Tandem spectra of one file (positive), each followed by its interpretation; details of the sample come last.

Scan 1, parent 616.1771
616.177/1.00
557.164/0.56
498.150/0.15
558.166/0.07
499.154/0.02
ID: Not annotated. Observed at 5.5 min.

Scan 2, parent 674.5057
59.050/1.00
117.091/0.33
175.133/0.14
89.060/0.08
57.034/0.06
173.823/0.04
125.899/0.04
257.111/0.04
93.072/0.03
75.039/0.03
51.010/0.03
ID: PPG (11), CC(O)COC(C)COC(C)COC(C)COC(C)COC(C)COC(C)COC(C)COC(C)COC(C)COC(C)CO; C33H68O12, [M+NH4]+. No standard was run. Likely class: Organooxygen compounds. (p = 0.92). Observed at 5.6 min.
Peak assignments: 57.034 = C3H5O+; 59.050 = C3H7O+; 89.060 = C4H9O2+ (piece *COC(C)CO); 117.091 = C6H13O2+; 175.133 = C9H19O3+
Chance of each structure for C33H68O12 [M+NH4]+: PPG (11), CC(O)COC(C)COC(C)COC(C)COC(C)COC(C)COC(C)COC(C)COC(C)COC(C)COC(C)CO, p=0.92; none of these, p=0.08

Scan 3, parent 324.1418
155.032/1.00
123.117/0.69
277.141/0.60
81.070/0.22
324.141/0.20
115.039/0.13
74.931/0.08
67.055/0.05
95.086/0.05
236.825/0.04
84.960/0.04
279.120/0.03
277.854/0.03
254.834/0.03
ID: Ion C14H23NNaO6+, likely [M+Na]+ of C14H23NO6; structure open. Likely class: Fatty Acyls. (p = 0.96). Observed at 5.6 min.
Peak assignments: 67.055 = C5H7+; 81.070 = C6H9+; 95.086 = C7H11+; 115.039 = C5H7O3+; 123.117 = C9H15+; 155.032 = C5H8NaO4+; 324.141 = C14H23NNaO6+ (precursor)

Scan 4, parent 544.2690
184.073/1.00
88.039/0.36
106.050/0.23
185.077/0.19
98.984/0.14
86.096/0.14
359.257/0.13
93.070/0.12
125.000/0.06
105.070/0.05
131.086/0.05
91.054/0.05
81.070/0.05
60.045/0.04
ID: [M+H]+ of LPS 20:5, C26H42NO9P. (p = 0.91). Observed at 5.7 min.
Peak assignments: 60.045 = C2H6NO+; 81.070 = C6H9+; 86.096 = C5H12N+; 88.039 = C3H6NO2+; 91.054 = C7H7+; 93.070 = C7H9+; 98.984 = H4O4P+; 105.070 = C8H9+; 106.050 = C3H8NO3+; 125.000 = C2H6O4P+; 131.086 = C10H11+; 184.073 = C5H15NO4P+; 359.257 = C23H35O3+

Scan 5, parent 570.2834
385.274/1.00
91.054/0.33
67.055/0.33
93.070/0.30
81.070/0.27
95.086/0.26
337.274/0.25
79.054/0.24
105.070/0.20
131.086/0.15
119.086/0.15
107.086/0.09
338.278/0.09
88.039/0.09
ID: Composition C28H45NO9P+; not identified further. Likely class: Glycerophospholipids. (p = 1.00). Observed at 5.9 min.
Peak assignments: 67.055 = C5H7+; 79.054 = C6H7+; 81.070 = C6H9+; 88.039 = C3H6NO2+; 91.054 = C7H7+; 93.070 = C7H9+; 95.086 = C7H11+; 105.070 = C8H9+; 107.086 = C8H11+; 119.086 = C9H11+; 131.086 = C10H11+; 337.274 = C21H37O3+; 385.274 = C25H37O3+

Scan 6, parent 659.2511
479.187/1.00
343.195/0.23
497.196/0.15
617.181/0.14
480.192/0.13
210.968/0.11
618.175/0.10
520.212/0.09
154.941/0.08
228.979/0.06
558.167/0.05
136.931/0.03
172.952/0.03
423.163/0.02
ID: No confident match or formula. Observed at 5.9 min.

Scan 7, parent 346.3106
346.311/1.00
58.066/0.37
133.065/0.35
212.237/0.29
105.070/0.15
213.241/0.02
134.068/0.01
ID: Ion C23H40NO+, likely [M]+ of C23H40NO; structure open. Likely class: Benzene and substituted derivatives. (p = 0.86). Observed at 6.0 min.
Peak assignments: 58.066 = C3H8N+; 105.070 = C8H9+; 133.065 = C9H9O+; 212.237 = C14H30N+; 346.311 = C23H40NO+ (precursor)
Chance of each structure for C23H40NO [M]+: CCCCCCCCCCCC[N+](C)(C)Cc1ccc(C(C)=O)cc1 (in silico), p=0.20; dodecyl-dimethyl-[(2R)-1-oxo-1-phenylpropan-2-yl]azanium, CCCCCCCCCCCC[N+](C)(C)C(C)C(=O)c1ccccc1, p=0.03; none of these, p=0.77

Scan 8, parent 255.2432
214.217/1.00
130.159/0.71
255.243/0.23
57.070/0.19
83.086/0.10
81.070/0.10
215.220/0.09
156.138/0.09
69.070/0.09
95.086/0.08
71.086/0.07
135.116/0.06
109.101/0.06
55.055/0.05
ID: Composition C15H31N2O+; not identified further. (p = 0.95). Observed at 6.3 min.
Peak assignments: 55.055 = C4H7+; 57.070 = C4H9+; 69.070 = C5H9+; 71.086 = C5H11+; 81.070 = C6H9+; 83.086 = C6H11+; 95.086 = C7H11+; 109.101 = C8H13+; 130.159 = C8H20N+; 135.116 = C10H15+; 156.138 = C9H18NO+ loss of C6H13N; 214.217 = C13H28NO+ loss of C2H3N; 255.243 = C15H31N2O+ (precursor)

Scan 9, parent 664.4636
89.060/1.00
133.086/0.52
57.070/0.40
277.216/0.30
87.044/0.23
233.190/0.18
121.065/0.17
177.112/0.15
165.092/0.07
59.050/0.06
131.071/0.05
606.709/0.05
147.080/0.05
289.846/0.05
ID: Ion C34H66NO11+, likely [M+NH4]+ of C34H62O11; structure open. (p = 0.97). Observed at 6.5 min.
Peak assignments: 57.070 = C4H9+; 59.050 = C3H7O+; 87.044 = C4H7O2+; 89.060 = C4H9O2+; 121.065 = C8H9O+; 131.071 = C6H11O3+; 133.086 = C6H13O3+; 147.080 = C10H11O+; 165.092 = C10H13O2+; 177.112 = C8H17O4+; 233.190 = C16H25O+; 277.216 = C18H29O2+
Chance of each structure for C34H62O11 [M+NH4]+: Oxtoxynol-10, CC(C)(C)CC(C)(C)c1ccc(OCCOCCOCCOCCOCCOCCOCCOCCOCCOCCO)cc1, p=0.48; CCCCCCCCc1ccc(OCCOCCOCCOCCOCCOCCOCCOCCOCCOCCO)cc1, p=0.10; none of these, p=0.42

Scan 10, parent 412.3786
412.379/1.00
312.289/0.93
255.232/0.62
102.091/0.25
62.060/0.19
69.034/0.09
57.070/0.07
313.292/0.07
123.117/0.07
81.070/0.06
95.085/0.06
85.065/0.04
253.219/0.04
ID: Ion C25H50NO3+, likely [M+H]+ of C25H49NO3; structure open. Likely class: Fatty Acyls. (p = 0.87). Observed at 6.5 min.
Peak assignments: 57.070 = C4H9+; 62.060 = C2H8NO+; 69.034 = C4H5O+; 81.070 = C6H9+; 85.065 = C5H9O+; 95.085 = C7H11+; 102.091 = C5H12NO+; 123.117 = C9H15+; 255.232 = C16H31O2+; 312.289 = C19H38NO2+; 412.379 = C25H50NO3+ (precursor)
Chance of each structure for C25H49NO3 [M+H]+: CCCCCCCCCCCCCC(=O)OCCN1C(C)(C)CC(O)CC1(C)C (in silico), p=0.18; none of these, p=0.82

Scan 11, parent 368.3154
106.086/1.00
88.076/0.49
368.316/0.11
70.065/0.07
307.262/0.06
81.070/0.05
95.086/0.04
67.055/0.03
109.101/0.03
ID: [M+H]+ of FA 18:2 amide of diethanolamine, C22H41NO3. (p = 0.97). Observed at 6.9 min.
Peak assignments: 70.065 = C4H8N+; 81.070 = C6H9+; 88.076 = C4H10NO+; 95.086 = C7H11+; 106.086 = C4H12NO2+; 307.262 = C20H35O2+ loss of C2H7NO; 368.316 = C22H42NO3+ (precursor)

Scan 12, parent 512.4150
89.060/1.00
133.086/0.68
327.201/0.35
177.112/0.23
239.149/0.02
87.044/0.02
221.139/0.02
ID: Ion C26H58NO8+, likely [M+NH4]+ of C26H54O8; structure open. Likely class: Organooxygen compounds. (p = 0.96). Observed at 7.0 min.
Peak assignments: 89.060 = C4H9O2+; 133.086 = C6H13O3+; 177.112 = C8H17O4+; 327.201 = C14H31O8+
Chance of each structure for C26H54O8 [M+NH4]+: Dodecylheptaglycol, CCCCCCCCCCCCOCCOCCOCCOCCOCCOCCOCCO, p=0.30; CCCCCCCCCCC(C)OCCOCCOCCOCCOCCOCCOCCO (in silico), p=0.05; none of these, p=0.65

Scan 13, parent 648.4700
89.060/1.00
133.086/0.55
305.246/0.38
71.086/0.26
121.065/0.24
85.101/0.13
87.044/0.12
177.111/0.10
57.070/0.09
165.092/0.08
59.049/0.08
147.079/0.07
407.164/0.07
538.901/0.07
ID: Ion C34H66NO10+, likely [M+NH4]+ of C34H62O10; structure open. Likely class: Phenol ethers. (p = 0.95). Observed at 7.1 min.
Peak assignments: 57.070 = C4H9+; 59.049 = C3H7O+; 71.086 = C5H11+; 85.101 = C6H13+; 87.044 = C4H7O2+; 121.065 = C8H9O+; 165.092 = C10H13O2+
Chance of each structure for C34H62O10 [M+NH4]+: CCCCCCCCCCc1ccc(OCCOCCOCCOCCOCCOCCOCCOCCOCCO)cc1 (in silico), p=0.15; CCCCCCCCCc1ccc(OCCOCCCOCCOCCOCCOCCOCCOCCOCCO)cc1 (in silico), p=0.03; none of these, p=0.82

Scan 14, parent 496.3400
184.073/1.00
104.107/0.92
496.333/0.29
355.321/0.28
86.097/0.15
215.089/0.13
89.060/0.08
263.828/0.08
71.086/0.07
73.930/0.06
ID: Composition C24H51NO7P+; not identified further. Likely class: Glycerophospholipids. (p = 1.00). Observed at 7.2 min.
Peak assignments: 71.086 = C5H11+; 86.097 = C5H12N+; 104.107 = C5H14NO+; 184.073 = C5H15NO4P+; 355.321 = C22H43O3+

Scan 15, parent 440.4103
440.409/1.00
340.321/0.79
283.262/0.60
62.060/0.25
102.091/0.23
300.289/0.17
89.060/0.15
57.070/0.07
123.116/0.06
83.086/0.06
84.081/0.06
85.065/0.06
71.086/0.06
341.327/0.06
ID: Ion C27H54NO3+, likely [M+H]+ of C27H53NO3; structure open. Likely class: Fatty Acyls. (p = 0.97). Observed at 7.2 min.
Peak assignments: 57.070 = C4H9+; 62.060 = C2H8NO+; 71.086 = C5H11+; 83.086 = C6H11+; 84.081 = C5H10N+; 85.065 = C5H9O+; 102.091 = C5H12NO+; 123.116 = C9H15+; 283.262 = C18H35O2+; 300.289 = C18H38NO2+; 340.321 = C21H42NO2+; 440.409 = C27H54NO3+ (precursor)
Chance of each structure for C27H53NO3 [M+H]+: CCCCCCCCCCCCCCCC(=O)OCCN1C(C)(C)CC(O)CC1(C)C (in silico), p=0.20; none of these, p=0.80

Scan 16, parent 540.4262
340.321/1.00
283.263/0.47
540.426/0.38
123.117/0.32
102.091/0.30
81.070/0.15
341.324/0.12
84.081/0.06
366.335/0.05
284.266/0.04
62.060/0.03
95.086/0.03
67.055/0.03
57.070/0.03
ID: Composition C31H58NO6+; not identified further. Likely class: Fatty Acyls. (p = 0.99). Observed at 7.3 min.
Peak assignments: 81.070 = C6H9+; 84.081 = C5H10N+; 102.091 = C5H12NO+; 123.117 = C9H15+; 283.263 = C18H35O2+; 340.321 = C21H42NO2+; 540.426 = C31H58NO6+ (precursor)

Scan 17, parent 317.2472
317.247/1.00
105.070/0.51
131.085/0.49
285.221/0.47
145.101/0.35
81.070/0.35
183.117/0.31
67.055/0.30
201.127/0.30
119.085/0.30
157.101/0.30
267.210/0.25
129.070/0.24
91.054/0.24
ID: Ion C21H33O2+, likely [M+H]+ of C21H32O2; structure open. Likely class: Fatty Acyls. (p = 0.74). Observed at 7.5 min.
Peak assignments: 67.055 = C5H7+; 81.070 = C6H9+; 91.054 = C7H7+; 105.070 = C8H9+; 119.085 = C9H11+; 129.070 = C10H9+; 131.085 = C10H11+; 145.101 = C11H13+; 157.101 = C12H13+; 201.127 = C14H17O+; 267.210 = C20H27+ loss of CH6O2; 285.221 = C20H29O+ loss of CH4O; 317.247 = C21H33O2+ (precursor)

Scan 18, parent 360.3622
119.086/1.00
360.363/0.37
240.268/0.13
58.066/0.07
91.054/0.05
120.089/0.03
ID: Composition C25H46N+; not identified further. Likely class: Benzene and substituted derivatives. (p = 1.00). Observed at 7.6 min.
Peak assignments: 58.066 = C3H8N+; 91.054 = C7H7+; 119.086 = C9H11+; 240.268 = C16H34N+; 360.363 = C25H46N+ (precursor)

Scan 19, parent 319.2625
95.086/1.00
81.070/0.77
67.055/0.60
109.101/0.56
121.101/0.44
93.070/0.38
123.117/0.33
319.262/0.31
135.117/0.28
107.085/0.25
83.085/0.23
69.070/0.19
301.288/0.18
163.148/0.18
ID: Composition C21H35O2+; not identified further. (p = 1.00). Observed at 7.7 min.
Peak assignments: 67.055 = C5H7+; 69.070 = C5H9+; 81.070 = C6H9+; 83.085 = C6H11+; 93.070 = C7H9+; 95.086 = C7H11+; 107.085 = C8H11+; 109.101 = C8H13+; 121.101 = C9H13+; 123.117 = C9H15+; 135.117 = C10H15+; 163.148 = C12H19+; 319.262 = C21H35O2+ (precursor)

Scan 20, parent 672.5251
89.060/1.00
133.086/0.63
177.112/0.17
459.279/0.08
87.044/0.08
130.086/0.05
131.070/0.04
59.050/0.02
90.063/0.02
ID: Ion C34H74NO11+, likely [M+NH4]+ of C34H70O11; structure open. Likely class: Organooxygen compounds. (p = 0.92). Observed at 7.7 min.
Peak assignments: 87.044 = C4H7O2+; 89.060 = C4H9O2+; 131.070 = C6H11O3+; 133.086 = C6H13O3+; 177.112 = C8H17O4+; 459.279 = C20H43O11+
Chance of each structure for C34H70O11 [M+NH4]+: CCCCCCCCCCCCCCOCCOCCOCCOCCOCCOCCOCCOCCOCCOCCO, p=0.28; CCCCCCCCCCCCC(C)OCCOCCOCCOCCOCCOCCOCCOCCOCCOCCO (in silico), p=0.05; none of these, p=0.67

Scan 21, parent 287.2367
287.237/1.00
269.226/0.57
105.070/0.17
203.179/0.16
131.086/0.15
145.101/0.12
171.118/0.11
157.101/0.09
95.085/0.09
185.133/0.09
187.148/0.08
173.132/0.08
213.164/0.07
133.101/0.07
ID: Composition C20H31O+; not identified further. (p = 1.00). Observed at 7.9 min.
Peak assignments: 95.085 = C7H11+; 105.070 = C8H9+; 131.086 = C10H11+; 133.101 = C10H13+; 145.101 = C11H13+; 157.101 = C12H13+; 171.118 = C13H15+; 173.132 = C13H17+; 185.133 = C14H17+; 187.148 = C14H19+; 203.179 = C15H23+ loss of C5H8O; 213.164 = C16H21+ loss of C4H10O; 269.226 = C20H29+ loss of H2O; 287.237 = C20H31O+ (precursor)

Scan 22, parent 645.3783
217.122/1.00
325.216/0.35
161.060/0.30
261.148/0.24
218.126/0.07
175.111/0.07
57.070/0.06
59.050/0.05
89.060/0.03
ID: No annotation. Observed at 8.0 min.

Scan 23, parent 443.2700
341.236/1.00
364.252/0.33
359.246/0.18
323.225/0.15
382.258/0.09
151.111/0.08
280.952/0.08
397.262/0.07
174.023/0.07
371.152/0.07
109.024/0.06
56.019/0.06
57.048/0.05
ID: Unknown. Observed at 8.4 min.

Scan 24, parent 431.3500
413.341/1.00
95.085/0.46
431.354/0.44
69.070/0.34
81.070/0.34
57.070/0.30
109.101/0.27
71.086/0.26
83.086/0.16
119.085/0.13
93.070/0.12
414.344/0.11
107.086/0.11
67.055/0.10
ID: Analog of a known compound (C=C(C)C1CCC2(C)C(CCC3C4(C)CCC(C)(C)C(O)C4CCC32C)C1(C)CCC(=O)O); mass difference -28.0313, -C2H4. 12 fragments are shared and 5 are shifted. Ion C28H47O3+, neutral C28H46O3. Treat the relationship as a lead only. Observed at 8.5 min.
Peak assignments: 57.070 = C4H9+; 67.055 = C5H7+; 69.070 = C5H9+; 81.070 = C6H9+; 83.086 = C6H11+; 93.070 = C7H9+; 95.085 = C7H11+; 107.086 = C8H11+; 109.101 = C8H13+; 119.085 = C9H11+; 413.341 = C28H45O2+ loss of H2O; 431.354 = C28H47O3+ (precursor)

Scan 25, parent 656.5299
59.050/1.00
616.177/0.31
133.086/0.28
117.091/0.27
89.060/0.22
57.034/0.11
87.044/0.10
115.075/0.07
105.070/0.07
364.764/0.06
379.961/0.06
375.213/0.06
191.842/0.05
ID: Ion C34H74NO10+, likely [M+NH4]+ of C34H70O10; structure open. Likely class: Organooxygen compounds. (p = 0.95). Observed at 8.6 min.
Peak assignments: 57.034 = C3H5O+; 59.050 = C3H7O+; 87.044 = C4H7O2+; 105.070 = C8H9+; 115.075 = C6H11O2+; 117.091 = C6H13O2+
Chance of each structure for C34H70O10 [M+NH4]+: CCCCCCCCCCCCCOCC(C)OCC(C)OCC(C)OCCOCCOCCOCCOCCOCCO, p=0.24; CCCCCCCCCCCCCCCCOCCOCCOCCOCCOCCOCCOCCOCCOCCO, p=0.06; CCCCCCCCCCCCCCOCC(C)OCC(C)OCCOCCOCCOCCOCCOCCOCCO, p=0.05; CCCCCCCCCCCOCC(C)OCC(C)OCC(C)OCC(C)OCC(C)OCCOCCOCCOCCO (in silico), p=0.03; none of these, p=0.62

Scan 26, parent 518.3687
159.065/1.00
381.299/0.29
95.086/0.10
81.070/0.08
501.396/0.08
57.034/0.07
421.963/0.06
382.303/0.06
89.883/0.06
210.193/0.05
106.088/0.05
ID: Ion C27H52NO8+, likely [M+NH4]+ of C27H48O8; structure open. (p = 0.95). Observed at 8.6 min.
Peak assignments: 57.034 = C3H5O+; 81.070 = C6H9+; 95.086 = C7H11+; 159.065 = C7H11O4+; 381.299 = C23H41O4+
Chance of each structure for C27H48O8 [M+NH4]+: 2,3-diacetyloxypropyl 12-acetyloxyoctadecanoate, CCCCCCC(CCCCCCCCCCC(=O)OCC(COC(C)=O)OC(C)=O)OC(C)=O, p=0.45; 1,3-diacetyloxypropan-2-yl 12-acetyloxyoctadecanoate, CCCCCCC(CCCCCCCCCCC(=O)OC(COC(C)=O)COC(C)=O)OC(C)=O, p=0.07; CCCCCCCC(CCCCCCCCCC(=O)OCC(COC(C)=O)OC(C)=O)OC(C)=O, p=0.06; 2,3-diacetyloxypropyl 9-acetyloxyoctadecanoate, CCCCCCCCCC(CCCCCCCC(=O)OCC(COC(C)=O)OC(C)=O)OC(C)=O, p=0.04; 1,3-diacetyloxypropan-2-yl 10-acetyloxyoctadecanoate, CCCCCCCCC(CCCCCCCCC(=O)OC(COC(C)=O)COC(C)=O)OC(C)=O, p=0.03; none of these, p=0.35

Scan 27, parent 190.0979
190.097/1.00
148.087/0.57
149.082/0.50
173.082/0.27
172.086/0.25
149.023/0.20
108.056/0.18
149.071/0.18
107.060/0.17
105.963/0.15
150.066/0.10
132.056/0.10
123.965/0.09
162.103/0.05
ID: Composition C10H12N3O+; not identified further. (p = 1.00). Observed at 8.8 min.
Peak assignments: 107.060 = C6H7N2+ loss of C4H5NO; 108.056 = C5H6N3+ loss of C5H6O; 132.056 = C7H6N3+ loss of C3H6O; 148.087 = C8H10N3+ loss of C2H2O; 149.071 = C8H9N2O+ loss of C2H3N; 150.066 = C7H8N3O+ loss of C3H4; 162.103 = C9H12N3+ loss of CO; 172.086 = C10H10N3+ loss of H2O; 190.097 = C10H12N3O+ (precursor)

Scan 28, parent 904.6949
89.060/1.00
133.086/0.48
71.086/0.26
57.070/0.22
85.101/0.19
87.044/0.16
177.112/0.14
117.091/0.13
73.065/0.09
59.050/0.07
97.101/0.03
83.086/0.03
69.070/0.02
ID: Ion C46H98NO15+, likely [M+NH4]+ of C46H94O15; structure open. Likely class: Organooxygen compounds. (p = 0.93). Observed at 9.0 min.
Peak assignments: 57.070 = C4H9+; 59.050 = C3H7O+; 71.086 = C5H11+; 73.065 = C4H9O+; 85.101 = C6H13+; 87.044 = C4H7O2+; 89.060 = C4H9O2+; 117.091 = C6H13O2+; 133.086 = C6H13O3+; 177.112 = C8H17O4+
Chance of each structure for C46H94O15 [M+NH4]+: CCCCCCCCCCCCCCCCCCOCCOCCOCCOCCOCCOCCOCCOCCOCCOCCOCCOCCOCCOCCO, p=0.49; none of these, p=0.51

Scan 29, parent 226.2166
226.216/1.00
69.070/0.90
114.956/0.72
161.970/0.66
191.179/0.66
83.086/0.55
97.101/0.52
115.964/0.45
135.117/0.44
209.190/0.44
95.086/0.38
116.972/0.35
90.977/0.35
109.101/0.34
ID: Composition C14H28NO+; not identified further. Likely class: Fatty Acyls. (p = 1.00). Observed at 9.1 min.
Peak assignments: 69.070 = C5H9+; 83.086 = C6H11+; 95.086 = C7H11+; 97.101 = C7H13+; 109.101 = C8H13+; 191.179 = C14H23+ loss of H2O + NH3; 209.190 = C14H25O+ loss of NH3; 226.216 = C14H28NO+ (precursor)

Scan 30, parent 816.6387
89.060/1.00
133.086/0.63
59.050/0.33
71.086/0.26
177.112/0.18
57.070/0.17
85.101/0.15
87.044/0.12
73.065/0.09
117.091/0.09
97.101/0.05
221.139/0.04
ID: Ion C42H90NO13+, likely [M+NH4]+ of C42H86O13; structure open. Likely class: Organooxygen compounds. (p = 0.96). Observed at 9.1 min.
Peak assignments: 57.070 = C4H9+; 59.050 = C3H7O+; 71.086 = C5H11+; 73.065 = C4H9O+; 85.101 = C6H13+; 87.044 = C4H7O2+; 89.060 = C4H9O2+; 97.101 = C7H13+; 117.091 = C6H13O2+; 133.086 = C6H13O3+; 177.112 = C8H17O4+; 221.139 = C10H21O5+
Chance of each structure for C42H86O13 [M+NH4]+: CCCCCCCCCCCCCCCCCCOCCOCCOCCOCCOCCOCCOCCOCCOCCOCCOCCOCCO, p=0.49; none of these, p=0.51

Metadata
Source: Mus musculus
Mass spectrometer: Q Exactive
Sample metadata: material: serum; treatment: control (no sleep deprivation); extract: methanol-water (4:1); method: C18 reverse phase, positive mode, Q Exactive; strain: C57BL/6N; health: healthy
Data set: ONR Primary - plasma
